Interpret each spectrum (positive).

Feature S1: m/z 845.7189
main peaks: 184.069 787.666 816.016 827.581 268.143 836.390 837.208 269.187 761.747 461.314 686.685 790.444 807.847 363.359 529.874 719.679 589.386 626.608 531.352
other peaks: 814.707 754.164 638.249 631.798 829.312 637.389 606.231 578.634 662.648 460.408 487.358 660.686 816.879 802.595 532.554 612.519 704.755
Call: No confident match or formula. Retention time: 23.3 min.

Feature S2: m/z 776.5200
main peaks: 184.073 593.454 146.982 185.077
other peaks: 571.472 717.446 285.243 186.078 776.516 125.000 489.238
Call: The ion is C42H76NNaO8P+. Likely class: Glycerophospholipids. Retention time: 16.7 min.
Assigned peaks: 776.516 C42H76NNaO8P+ (precursor); 717.446 C39H67NaO8P+ (C3H9N lost); 285.243 C17H33O3+; 146.982 C2H5NaO4P+

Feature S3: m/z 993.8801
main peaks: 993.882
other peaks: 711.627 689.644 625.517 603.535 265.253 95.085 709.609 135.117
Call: Tentative composition C63H118NaO6+. Retention time: 30.8 min.
Assigned peaks: 993.882 C63H118NaO6+ (precursor); 709.609 C45H82NaO4+; 625.517 C39H70NaO4+; 265.253 C18H33O+; 95.085 C7H11+

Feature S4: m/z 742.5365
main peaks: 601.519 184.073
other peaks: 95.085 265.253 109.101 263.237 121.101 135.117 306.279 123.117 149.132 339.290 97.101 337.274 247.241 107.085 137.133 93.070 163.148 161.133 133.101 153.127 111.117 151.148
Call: The ion is C41H77NO8P+. Retention time: 19.7 min.
Assigned peaks: 601.519 C39H69O4+; 306.279 C20H36NO+; 265.253 C18H33O+; 263.237 C18H31O+; 184.073 C5H15NO4P+; 149.132 C11H17+; 135.117 C10H15+; 123.117 C9H15+; 121.101 C9H13+; 109.101 C8H13+; 95.085 C7H11+

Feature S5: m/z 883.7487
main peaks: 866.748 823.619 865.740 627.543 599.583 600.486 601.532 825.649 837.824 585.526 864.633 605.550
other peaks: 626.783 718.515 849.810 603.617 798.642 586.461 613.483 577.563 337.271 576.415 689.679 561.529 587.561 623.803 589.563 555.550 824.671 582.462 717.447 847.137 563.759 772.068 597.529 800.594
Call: The ion is C55H99N2O6+. This ion alone may not settle the call. Retention time: 26.3 min.
Assigned peaks: 866.748 C55H98N2O5+•; 865.740 C55H97N2O5+ (H2O lost); 689.679 C46H89O3+; 613.483 C39H65O5+; 605.550 C39H73O4+; 603.617 C40H79N2O+; 601.532 C38H69N2O3+; 600.486 C37H64N2O4+•; 587.561 C36H75O5+; 586.461 C37H62O5+•; 585.526 C39H69O3+; 555.550 C39H71O+; 337.271 C16H37N2O5+

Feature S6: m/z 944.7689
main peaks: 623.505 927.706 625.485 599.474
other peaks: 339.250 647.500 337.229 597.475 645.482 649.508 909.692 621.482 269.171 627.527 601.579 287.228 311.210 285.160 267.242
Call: The ion is C61H102NO6+. Likely class: Glycerolipids. Retention time: 26.6 min.
Assigned peaks: 623.505 C41H67O4+

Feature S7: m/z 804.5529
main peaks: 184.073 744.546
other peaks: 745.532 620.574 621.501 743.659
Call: phosphatidylcholine; PC 38:7; C46H78NO8P; [M+H]+. Sum composition; the individual chains are not resolved. Retention time: 16.7 min.
Assigned peaks: 744.546 C45H77O6P+•; 184.073 C5H15NO4P+

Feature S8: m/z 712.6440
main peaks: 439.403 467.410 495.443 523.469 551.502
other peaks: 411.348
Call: The ion is C43H86NO6+. Likely class: Glycerolipids. Retention time: 26.0 min.
Assigned peaks: 551.502 C35H67O4+; 495.443 C31H59O4+; 467.410 C29H55O4+; 411.348 C25H47O4+

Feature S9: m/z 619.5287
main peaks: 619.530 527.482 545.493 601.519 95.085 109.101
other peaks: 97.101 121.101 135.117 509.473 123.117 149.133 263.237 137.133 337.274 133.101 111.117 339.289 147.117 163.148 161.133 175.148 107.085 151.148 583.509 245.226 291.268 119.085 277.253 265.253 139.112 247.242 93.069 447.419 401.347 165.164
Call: The ion is C39H71O5+. Retention time: 22.5 min.
Assigned peaks: 619.530 C39H71O5+ (precursor); 601.519 C39H69O4+ (H2O lost); 583.509 C39H67O3+ (2 H2O lost); 545.493 C36H65O3+ (C3H6O2 lost); 527.482 C36H63O2+ (C3H8O3 lost); 509.473 C36H61O+; 447.419 C30H55O2+; 339.289 C21H39O3+; 337.274 C21H37O3+; 291.268 C20H35O+; 277.253 C19H33O+; 265.253 C18H33O+; 263.237 C18H31O+; 247.242 C18H31+; 245.226 C18H29+; 175.148 C13H19+; 165.164 C12H21+; 163.148 C12H19+; 161.133 C12H17+; 151.148 C11H19+; 149.133 C11H17+; 147.117 C11H15+; 139.112 C9H15O+; 137.133 C10H17+; 135.117 C10H15+; 133.101 C10H13+; 123.117 C9H15+; 121.101 C9H13+; 119.085 C9H11+; 111.117 C8H15+; 109.101 C8H13+; 107.085 C8H11+; 97.101 C7H13+; 95.085 C7H11+; 93.069 C7H9+

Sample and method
MS platform: LTQ Velos ETD
Method: LC-MS/MS lipidomics positive mode
Run type: pooled QC
Study: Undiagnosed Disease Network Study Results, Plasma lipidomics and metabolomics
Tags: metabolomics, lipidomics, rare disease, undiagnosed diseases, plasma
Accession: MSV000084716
